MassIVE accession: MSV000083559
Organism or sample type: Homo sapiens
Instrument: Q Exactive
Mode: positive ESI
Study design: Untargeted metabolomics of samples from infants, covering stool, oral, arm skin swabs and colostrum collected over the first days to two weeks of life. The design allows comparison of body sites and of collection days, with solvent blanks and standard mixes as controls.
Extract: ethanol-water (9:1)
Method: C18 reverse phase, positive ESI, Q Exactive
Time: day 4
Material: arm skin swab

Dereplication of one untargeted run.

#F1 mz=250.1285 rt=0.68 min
57.0569=4.0 59.0496=8.0 [C3H7O+ loss of C7H13NO5] 70.0653=16.5 73.0287=5.7 [C3H5O2+ loss of C7H15NO4] 81.0699=6.1 [C6H9+ loss of C4H11NO6] 83.0493=8.8 [C5H7O+ loss of C5H13NO5] 84.9598=25.6 87.0440=5.5 [C4H7O2+ loss of C6H13NO4] 95.0492=7.6 [C6H7O+ loss of C4H13NO5] 95.0853=6.0 [C7H11+ loss of C3H9NO6] 99.0443=4.7 [C5H7O2+ loss of C5H13NO4] 99.0810=4.1 [C6H11O+ loss of C4H9NO5] 107.0856=50.2 [C8H11+ loss of C2H9NO6] 109.0646=8.9 [C7H9O+ loss of C3H11NO5] 112.0863=16.7 113.0597=6.2 [C6H9O2+ loss of C4H11NO4] 121.0648=4.7 [C8H9O+ loss of C2H11NO5] 123.0809=5.2 [C8H11O+ loss of C2H9NO5] 125.0960=100.0 [C8H13O+ loss of C2H7NO5] 143.1066=8.4 [C8H15O2+ loss of C2H5NO4] 151.0758=9.3 [C9H11O2+ loss of CH9NO4] 161.0962=22.0 169.0851=6.2 [C9H13O3+ loss of CH7NO3] 170.0417=6.5 185.1192=5.7 192.0380=4.6 204.9328=7.3 209.0773=6.9 214.9180=6.4 215.0915=40.0 [C10H15O5+ loss of H2O + NH3] 226.9543=6.1 232.9276=34.8
Which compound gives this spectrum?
Ion C10H20NO6+, likely [M+NH4]+ of C10H16O6; structure open. Confidence 0.96.

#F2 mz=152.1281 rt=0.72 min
55.0184=2.0 56.9653=2.7 57.0340=2.0 59.0496=100.0 [C3H7O+ loss of C3H11NO2] 60.0530=3.5 79.0545=2.9 81.0699=3.0 83.0494=2.3 89.0598=4.6 [C4H9O2+ loss of C2H9NO] 93.0699=3.8 95.0492=13.0 97.0650=2.9 107.0490=2.2 107.0854=4.7 109.0649=3.8 111.0441=6.0 111.0805=12.3 117.0910=10.1 [C6H13O2+ loss of H2O + NH3] 123.0804=2.9 125.0596=4.8 128.0194=3.8 135.0805=2.7 135.1015=3.0
Best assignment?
Ion C6H18NO3+, likely [M+NH4]+ of C6H14O3; structure open. Class: Organooxygen compounds. Confidence 0.92.
Possible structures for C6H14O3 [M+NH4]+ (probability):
poly(propylene glycol) macromolecule, CC(O)COC(C)CO (11%)
1,1'-oxydi-2-propanol, CC(O)COCC(C)O (7%)
none of these (82%)

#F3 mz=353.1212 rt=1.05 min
101.1301=1.5 140.0683=7.0 183.0991=13.1 [C8H16NaO3+ loss of C7H6O5] 185.0422=4.4 [C6H10NaO5+ loss of C9H12O3] 242.0090=2.0 353.1210=100.0 [C15H22NaO8+ precursor]
Best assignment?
Ion C15H22NaO8+, likely [M+Na]+ of C15H22O8; structure open. Confidence 0.96.

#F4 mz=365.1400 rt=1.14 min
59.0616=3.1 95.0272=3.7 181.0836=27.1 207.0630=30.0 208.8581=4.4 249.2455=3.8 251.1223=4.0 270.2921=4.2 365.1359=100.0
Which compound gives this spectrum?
No confident match or formula.

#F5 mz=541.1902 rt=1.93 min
85.0288=2.7 87.0445=2.3 117.0545=2.3 133.0864=2.2 140.0685=3.1 151.0390=7.5 [C8H7O3+] 153.0553=2.1 167.0698=2.8 175.0366=7.1 [C8H8NaO3+] 176.0399=3.4 181.0491=2.2 185.0422=7.0 [C6H10NaO5+] 225.0750=2.1 234.0869=20.6 [C11H15NaO4+•] 235.0937=8.9 [C11H16NaO4+] 265.1409=3.2 [C13H22NaO4+] 281.1053=3.5 281.1353=52.5 [C13H22NaO5+] 282.1386=10.0 283.1201=2.7 283.1513=76.0 [C13H24NaO5+] 283.1811=3.5 284.1548=10.9 297.1671=3.0 [C14H26NaO5+] 309.1323=2.2 309.2866=2.1 329.0830=14.0 [C12H18NaO9+] 397.1451=2.6 479.1887=7.8 [C22H32NaO10+ loss of CH2O3] 481.1676=3.2 [C21H30NaO11+ loss of C2H4O2] 523.2718=10.4 541.1894=100.0 [C23H34NaO13+ precursor]
Annotation?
Ion C23H34NaO13+, likely [M+Na]+ of C23H34O13; structure open. Confidence 0.98.
Possible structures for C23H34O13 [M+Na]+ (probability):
COc1cc(CCCO)cc(OC)c1OC1OC(COC(=O)CC(C)(O)CC(=O)O)C(O)C(O)C1O (in silico) (14%)
none of these (86%)

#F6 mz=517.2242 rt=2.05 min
59.0497=0.8 [C3H7O+] 69.0338=0.6 [C4H5O+] 74.8978=0.5 85.0287=1.0 [C4H5O2+] 87.0442=9.4 [C4H7O2+] 89.0598=10.8 [C4H9O2+] 96.9239=0.5 99.0439=1.1 [C5H7O2+] 103.0391=15.0 [C4H7O3+] 127.0386=1.1 [C6H7O3+] 131.0702=0.8 [C6H11O3+] 133.0858=8.6 [C6H13O3+] 135.0801=0.7 [C9H11O+] 140.0681=1.6 151.0399=1.2 [C8H7O3+] 153.0184=8.1 [C7H5O4+] 153.0544=0.8 [C8H9O3+] 167.0703=0.7 [C9H11O3+] 177.1129=1.1 [C8H17O4+] 181.0493=1.2 [C9H9O4+] 185.0808=1.3 [C9H13O4+] 193.1238=0.6 215.0590=2.8 217.0748=1.0 233.0772=0.7 [C11H14NaO4+] 235.2046=0.7 305.0844=1.2 [C10H18NaO9+] 351.1442=0.7 355.1715=2.7 [C16H28NaO7+ loss of C6H10O5] 357.1616=1.0 365.1068=15.0 366.1090=1.1 447.3407=0.9 517.2257=100.0 [C22H38NaO12+ precursor]
Best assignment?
Ion C22H38NaO12+, likely [M+Na]+ of C22H38O12; structure open. Confidence 0.92.

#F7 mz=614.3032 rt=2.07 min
71.0495=10.8 [C4H7O+] 85.0286=17.9 [C4H5O2+] 93.0699=4.9 [C7H9+] 95.0855=4.9 [C7H11+] 97.0649=4.8 [C6H9O+] 99.0439=4.4 [C5H7O2+] 109.0649=7.5 [C7H9O+] 119.0855=4.8 [C9H11+] 121.0649=30.3 [C8H9O+] 129.0545=7.1 [C6H9O3+] 139.0753=9.2 [C8H11O2+] 143.0703=5.8 [C7H11O3+] 147.1170=10.8 [C11H15+] 151.0393=5.6 [C8H7O3+] 157.0862=11.5 [C8H13O3+] 165.1274=5.5 [C11H17O+] 167.0705=26.4 [C9H11O3+] 171.1169=5.2 [C13H15+] 175.1117=9.4 [C12H15O+] 181.0495=25.7 [C9H9O4+] 189.1275=9.1 [C13H17O+] 193.1225=15.9 [C12H17O2+] 199.1121=10.9 [C14H15O+] 207.1382=9.9 [C13H19O2+] 211.1331=19.0 [C12H19O3+] 217.1225=70.4 [C14H17O2+] 218.1258=10.0 233.0811=10.5 [C13H13O4+] 235.0995=4.9 235.1329=84.2 [C14H19O3+] 236.1362=12.5 253.1434=100.0 [C14H21O4+] 254.1469=15.1 271.1537=18.7 [C14H23O5+] 289.1642=28.0 [C14H25O6+] 417.1548=10.9
What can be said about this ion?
Ion C26H48NO15+, likely [M+NH4]+ of C26H44O15; structure open. Class: Fatty Acyls. Confidence 0.99.

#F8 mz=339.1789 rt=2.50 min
71.0495=13.5 [C4H7O+] 81.0700=14.3 [C6H9+] 85.0651=11.2 [C5H9O+] 93.0700=15.9 [C7H9+] 95.0491=14.4 [C6H7O+] 95.0856=17.4 [C7H11+] 97.0648=14.5 [C6H9O+] 99.0441=26.2 [C5H7O2+] 107.0854=18.9 [C8H11+] 109.0648=24.9 [C7H9O+] 109.1011=12.9 [C8H13+] 111.0804=18.4 [C7H11O+] 119.0856=11.0 [C9H11+] 121.1013=12.0 [C9H13+] 123.0416=15.3 123.0807=22.5 [C8H11O+] 125.0960=23.9 [C8H13O+] 127.0753=12.1 [C7H11O2+] 127.1117=13.0 [C8H15O+] 133.1011=11.6 [C10H13+] 135.0803=16.2 [C9H11O+] 137.0957=11.1 [C9H13O+] 139.0753=14.8 [C8H11O2+] 141.0912=10.6 [C8H13O2+ loss of C10H14O4] 147.0808=10.7 [C10H11O+ loss of C8H16O5] 149.0961=13.2 [C10H13O+ loss of C8H14O5] 151.0753=17.0 [C9H11O2+ loss of C9H16O4] 153.0910=20.1 [C9H13O2+ loss of C9H14O4] 155.0691=12.8 165.0910=13.6 [C10H13O2+ loss of C8H14O4] 167.1064=16.7 [C10H15O2+ loss of C8H12O4] 170.0807=12.3 222.0820=16.4 303.1587=23.3 [C18H23O4+ loss of 2 H2O] 321.1688=22.5 [C18H25O5+ loss of H2O] 339.1782=100.0 [C18H27O6+ precursor]
What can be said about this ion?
The ion is C18H27O6+. Confidence 0.99.

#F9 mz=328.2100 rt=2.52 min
59.0496=100.0 [C3H7O+] 71.0494=40.7 [C4H7O+] 81.0700=29.9 [C6H9+] 83.0492=18.4 [C5H7O+] 85.0649=28.4 [C5H9O+] 93.0699=31.0 [C7H9+] 95.0491=24.5 [C6H7O+] 95.0855=51.9 [C7H11+] 97.0648=20.9 [C6H9O+] 97.1012=21.7 [C7H13+] 99.0441=47.8 [C5H7O2+] 99.0803=17.1 [C6H11O+] 105.0700=14.9 [C8H9+] 107.0855=66.5 [C8H11+] 109.0648=24.4 [C7H9O+] 109.1011=18.1 [C8H13+] 111.0804=18.9 [C7H11O+] 119.0856=15.5 [C9H11+] 121.1011=16.8 [C9H13+] 123.0804=36.7 [C8H11O+] 125.0597=27.7 [C7H9O2+] 125.0961=77.2 [C8H13O+] 127.0754=26.6 [C7H11O2+] 127.1117=21.4 [C8H15O+] 133.1009=15.7 [C10H13+ loss of C7H17NO5] 135.0804=16.7 [C9H11O+ loss of C8H19NO4] 141.0910=18.5 [C8H13O2+ loss of C9H17NO3] 143.1066=43.1 [C8H15O2+ loss of C9H15NO3] 149.0961=15.9 [C10H13O+ loss of C7H17NO4] 153.0912=17.6 [C9H13O2+ loss of C8H17NO3] 155.1066=20.3 [C9H15O2+ loss of C8H15NO3] 163.1116=16.6 [C11H15O+ loss of C6H15NO4] 181.0858=17.8 [C10H13O3+ loss of C7H17NO2] 183.1019=15.6 [C10H15O3+ loss of C7H15NO2] 275.1637=18.0 [C17H23O3+ loss of 2 H2O + NH3] 293.1740=23.2 [C17H25O4+ loss of H2O + NH3]
Best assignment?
Tentative composition C17H30NO5+. This ion alone may not settle the call. Confidence 0.67.

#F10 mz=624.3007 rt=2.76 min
69.0339=4.6 [C4H5O+] 81.0338=3.6 85.0286=74.4 [C4H5O2+] 86.0320=2.6 97.0285=10.4 [C5H5O2+] 99.0441=13.5 [C5H7O2+] 103.0390=89.0 [C4H7O3+] 104.0426=3.2 107.0492=28.7 [C7H7O+] 108.0527=2.3 109.0285=11.1 [C6H5O2+] 127.0390=100.0 [C6H7O3+] 128.0425=5.9 131.0488=2.1 133.0649=2.5 145.0496=79.5 [C6H9O4+] 146.0527=5.3 147.0803=2.9 163.0602=58.7 [C6H11O5+] 164.0639=3.0 169.0493=2.3 187.0603=8.6 [C8H11O5+] 187.1116=3.7 189.1276=5.5 [C13H17O+] 205.0710=4.6 [C8H13O6+] 247.0807=11.0 [C10H15O7+] 271.0816=5.0 [C12H15O7+] 283.1692=6.8 [C19H23O2+] 289.0915=3.9 307.1017=10.5 [C12H19O9+] 307.1675=3.8 349.1784=4.2 373.1814=4.6 391.1897=4.9 447.3476=4.3
Which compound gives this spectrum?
Ion C31H46NO12+, likely [M+NH4]+ of C31H42O12; structure open. Class: Saccharolipids. Confidence 0.97.
Possible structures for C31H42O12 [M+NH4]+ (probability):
CC(O)(CC(=O)O)CC(=O)OCC1OC(OC(CCCCc2ccc(O)cc2)CCc2ccc(O)cc2)C(O)C(O)C1O (in silico) (15%)
none of these (85%)

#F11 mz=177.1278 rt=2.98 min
58.0656=24.5 67.0546=10.3 [C5H7+ loss of C7H10O] 69.0702=2.8 [C5H9+ loss of C7H8O] 79.0545=12.3 [C6H7+ loss of C6H10O] 81.0338=2.4 81.0701=19.4 [C6H9+ loss of C6H8O] 83.0857=2.3 88.0217=2.6 91.0543=41.8 [C7H7+ loss of C5H10O] 93.0699=27.9 [C7H9+ loss of C5H8O] 94.0734=2.3 95.0493=5.4 [C6H7O+ loss of C6H10] 95.0856=4.4 [C7H11+ loss of C5H6O] 97.0648=5.6 [C6H9O+ loss of C6H8] 105.0336=5.1 [C7H5O+ loss of C5H12] 105.0698=7.8 [C8H9+ loss of C4H8O] 107.0492=2.6 [C7H7O+ loss of C5H10] 107.0856=9.3 [C8H11+ loss of C4H6O] 117.0699=13.5 [C9H9+ loss of C3H8O] 119.0492=61.6 [C8H7O+ loss of C4H10] 119.0859=5.6 [C9H11+ loss of C3H6O] 121.0646=3.4 [C8H9O+ loss of C4H8] 121.1010=6.9 [C9H13+ loss of C3H4O] 131.0856=17.2 [C10H11+ loss of C2H6O] 133.1012=24.5 [C10H13+ loss of C2H4O] 134.1046=3.8 135.0442=2.3 135.0807=5.4 [C9H11O+ loss of C3H6] 135.1168=10.9 [C10H15+ loss of C2H2O] 149.0235=3.1 149.0601=3.0 149.0961=3.6 [C10H13O+ loss of C2H4] 149.1326=17.6 [C11H17+ loss of CO] 159.1171=42.0 [C12H15+ loss of H2O] 160.1202=6.8 177.1275=100.0 [C12H17O+ precursor]
Annotation?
The ion is C12H17O+. Confidence 1.00.

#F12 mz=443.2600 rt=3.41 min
59.0496=100.0 [C3H7O+] 69.0702=14.6 [C5H9+] 71.0495=29.0 [C4H7O+] 81.0701=26.8 [C6H9+] 83.0491=14.3 [C5H7O+] 83.0858=13.1 [C6H11+] 85.0285=20.3 [C4H5O2+] 85.0648=12.7 [C5H9O+] 93.0700=26.9 [C7H9+] 95.0493=15.8 [C6H7O+] 95.0856=23.8 [C7H11+] 97.0648=14.9 [C6H9O+] 97.1012=25.9 [C7H13+] 99.0441=38.7 [C5H7O2+] 107.0856=33.9 [C8H11+] 109.0649=13.3 [C7H9O+] 109.1013=16.2 [C8H13+] 111.0804=14.0 [C7H11O+] 121.1011=15.8 [C9H13+] 123.0804=16.0 [C8H11O+] 125.0962=55.7 [C8H13O+] 133.1012=17.0 [C10H13+] 135.0805=15.0 [C9H11O+] 135.1167=20.4 [C10H15+] 143.1065=15.3 [C8H15O2+] 147.1171=13.3 [C11H15+] 149.0600=40.2 [C9H9O2+] 150.0631=24.2 153.1275=13.0 [C10H17O+] 155.1068=14.9 [C9H15O2+] 163.0756=14.3 [C10H11O2+] 163.1119=12.5 [C11H15O+] 189.1121=22.6 [C9H17O4+] 209.1178=15.1 [C12H17O3+] 227.1277=33.6 [C12H19O4+] 425.2539=18.0 [C23H37O7+ loss of H2O]
Identity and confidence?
The ion is C23H39O8+. Confidence 0.95.

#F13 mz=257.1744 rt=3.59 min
55.0183=2.9 67.0545=3.2 71.0858=13.5 [C5H11+ loss of C9H14O4] 79.0544=5.3 [C6H7+ loss of C8H18O4] 81.0701=44.4 [C6H9+ loss of C8H16O4] 82.0734=2.6 95.0855=43.6 [C7H11+ loss of C7H14O4] 96.0891=3.0 97.0648=70.0 [C6H9O+ loss of C8H16O3] 98.0681=4.7 99.0804=17.7 [C6H11O+ loss of C8H14O3] 105.0698=3.8 107.0856=2.9 123.0804=100.0 [C8H11O+ loss of C6H14O3] 124.0837=8.5 141.0910=89.7 [C8H13O2+ loss of C6H12O2] 142.0944=8.1 151.0754=11.2 169.0862=3.0 187.1474=2.1 205.1589=6.9 223.1694=19.4 239.1643=2.6 240.0966=2.9 240.2684=2.0 241.1798=8.2
Annotation?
Ion C14H25O4+, likely [M+H]+ of C14H24O4; structure open. Confidence 0.81.

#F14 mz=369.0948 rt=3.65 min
67.0546=2.7 71.0859=3.5 81.0700=3.9 93.0699=4.2 [C7H9+] 95.0856=7.8 [C7H11+] 97.0649=3.0 97.1013=3.3 99.0440=2.7 99.0805=3.3 105.0335=16.8 [C7H5O+] 107.0856=4.4 [C8H11+] 109.1013=2.7 113.0960=9.3 [C7H13O+] 119.0857=3.3 121.1012=2.8 123.0805=2.9 125.0961=4.1 [C8H13O+] 127.0753=4.9 [C7H11O2+] 135.1166=2.6 141.0910=10.8 [C8H13O2+] 149.0598=60.2 [C9H9O2+] 150.0632=6.1 152.9949=7.2 162.9793=5.9 163.0755=10.7 [C10H11O2+] 163.1116=4.6 [C11H15O+] 171.1017=2.8 180.9897=29.5 181.9931=10.5 182.9938=4.1 183.1016=3.4 185.1172=7.3 217.0474=100.0 [C10H10NaO4+ loss of C8H8O3] 218.0506=10.6 227.1282=6.1 369.0957=6.4 [C18H18NaO7+ precursor]
Annotation?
Ion C18H18NaO7+, likely [M+Na]+ of C18H18O7; structure open. This ion alone may not settle the call. Confidence 0.93.

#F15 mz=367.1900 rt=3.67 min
57.0705=2.8 67.0547=3.4 71.0859=5.2 [C5H11+] 81.0701=5.1 [C6H9+] 93.0699=3.1 95.0492=4.9 [C6H7O+] 95.0856=5.3 [C7H11+] 99.0805=4.0 [C6H11O+] 105.0337=5.9 [C7H5O+] 107.0855=3.5 109.1011=3.7 113.0596=5.4 [C6H9O2+] 113.0961=4.1 [C7H13O+] 119.0855=2.9 121.1012=3.1 125.0962=3.0 134.9840=3.5 141.0910=5.6 [C8H13O2+] 149.0598=12.4 [C9H9O2+] 151.1120=4.7 [C10H15O+] 152.9949=20.3 [C3H6O5P+] 162.9792=18.4 [C4H4O5P+] 163.0755=22.1 [C10H11O2+] 163.1121=4.3 [C11H15O+] 165.1275=3.1 171.1018=9.3 [C9H15O3+ loss of C7H17O4P] 177.1271=3.0 180.9897=100.0 [C4H6O6P+ loss of C12H26O] 181.9931=4.2 185.1177=2.9 199.0002=6.2 [C4H8O7P+ loss of C12H24] 237.0523=11.4 [C8H14O6P+ loss of C8H18O] 255.0627=6.0 [C8H16O7P+ loss of C8H16] 275.2001=15.3 276.2036=3.2 293.2103=5.1
Which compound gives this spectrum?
Ion C16H32O7P+, likely [M+H]+ of C16H31O7P; structure open. Confidence 0.93.

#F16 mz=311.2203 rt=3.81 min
55.0548=11.8 [C4H7+] 57.0704=10.8 [C4H9+] 67.0546=22.9 [C5H7+] 69.0702=12.6 [C5H9+] 71.0495=8.6 [C4H7O+] 71.0858=24.7 [C5H11+] 79.0544=10.0 [C6H7+] 81.0700=27.3 [C6H9+] 85.0286=10.3 91.0543=12.1 93.0699=22.6 [C7H9+] 95.0492=12.6 [C6H7O+] 95.0856=76.5 [C7H11+] 99.0805=21.7 [C6H11O+] 105.0699=8.4 [C8H9+] 107.0855=14.9 [C8H11+] 109.0649=9.3 [C7H9O+] 109.1012=37.5 [C8H13+] 119.0855=25.8 [C9H11+ loss of C9H20O4] 121.1012=14.3 [C9H13+ loss of C9H18O4] 123.0804=23.0 [C8H11O+ loss of C10H20O3] 125.0961=13.4 [C8H13O+ loss of C10H18O3] 131.0854=11.8 [C10H11+ loss of C8H20O4] 133.1012=23.7 135.1168=8.9 [C10H15+ loss of C8H16O4] 137.0961=34.1 [C9H13O+ loss of C9H18O3] 151.1118=29.9 [C10H15O+ loss of C8H16O3] 155.1067=88.0 [C9H15O2+ loss of C9H16O2] 156.1102=8.6 159.1168=9.4 [C12H15+ loss of C6H16O4] 177.1275=12.1 247.2059=9.2 [C17H27O+ loss of CH2O2 + H2O] 251.2004=12.1 275.2002=27.6 [C18H27O2+ loss of 2 H2O] 293.2105=100.0 [C18H29O3+ loss of H2O] 294.2139=26.4
What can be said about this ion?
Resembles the [M+H-H2O]+ spectrum of 8-hydroxy-8-(3-octyloxiran-2-yl)octanoic acid (CCCCCCCCC1OC1C(O)CCCCCCC(=O)O, m/z 297.2424); the precursor differs by +O -H2. Ion formula C18H31O4+. Treat the relationship as a lead only.

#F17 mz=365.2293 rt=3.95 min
57.0704=6.1 [C4H9+] 59.0609=4.1 69.0702=5.3 [C5H9+] 71.0857=10.0 [C5H11+] 81.0700=8.5 [C6H9+] 85.0650=4.1 [C5H9O+] 89.0598=6.4 93.0699=5.3 [C7H9+] 95.0855=9.2 [C7H11+] 99.0441=4.2 [C5H7O2+] 99.0806=10.6 [C6H11O+] 105.0334=5.3 [C7H5O+] 107.0858=6.4 [C8H11+] 109.1013=7.3 [C8H13+] 121.1015=6.2 [C9H13+] 123.0806=6.1 [C8H11O+] 125.0961=6.9 [C8H13O+] 133.0858=6.0 135.0803=12.3 [C9H11O+] 136.9997=4.8 151.0961=6.5 [C6H15O4+] 163.0748=10.8 [C10H11O2+] 165.0912=7.8 [C10H13O2+] 179.0106=14.7 199.1692=11.1 [C12H23O2+ loss of C7H11NaO3] 207.1017=6.3 209.0575=8.6 209.1174=11.4 [C12H17O3+ loss of C7H17NaO2] 231.1382=7.6 235.0729=5.0 249.1464=61.2 [C13H22NaO3+ loss of C6H12O2] 250.1496=8.7 265.1198=7.5 267.1588=22.3 [C15H23O4+ loss of C4H11NaO] 347.2215=4.7 [C19H32NaO4+ loss of H2O] 365.2296=100.0 [C19H34NaO5+ precursor]
Which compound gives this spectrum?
The ion is C19H34NaO5+. This ion alone may not settle the call. Confidence 0.93.

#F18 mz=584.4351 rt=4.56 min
57.0704=66.0 [C4H9+] 59.0496=10.2 69.0702=10.2 [C5H9+] 71.0858=69.1 [C5H11+] 73.0287=10.2 [C3H5O2+] 73.0651=6.1 [C4H9O+] 83.0857=5.4 [C6H11+] 85.1013=44.7 [C6H13+] 87.0442=30.1 [C4H7O2+] 89.0598=100.0 [C4H9O2+] 97.1013=7.5 [C7H13+] 99.1169=7.3 [C7H15+] 103.0390=94.7 103.0754=12.9 104.0423=4.0 109.1012=3.9 [C8H13+] 111.1169=5.6 [C8H15+] 113.1326=4.8 [C8H17+] 117.0911=6.5 [C6H13O2+] 121.0858=4.1 131.0703=10.4 [C6H11O3+] 133.0859=59.6 [C6H13O3+] 134.0893=4.5 147.0652=9.9 147.1014=5.0 163.0965=4.5 [C7H15O4+] 175.0968=4.5 [C8H15O4+] 177.1122=19.2 [C8H17O4+] 191.0913=6.7 207.1224=4.3 [C9H19O5+] 235.1177=6.9 241.2162=42.5 [C15H29O2+] 242.2197=5.8 285.2420=7.3 [C17H33O3+] 385.2071=4.8 447.3468=5.4
Annotation?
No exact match. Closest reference: Polidocanol, CCCCCCCCCCCCOCCOCCOCCOCCOCCOCCOCCOCCOCCO ([M+NH4]+ 600.4681), shifted by -16.0313 (-CH4). Ion C29H62NO10+, neutral C29H58O10. The formula is firmer than the structure.
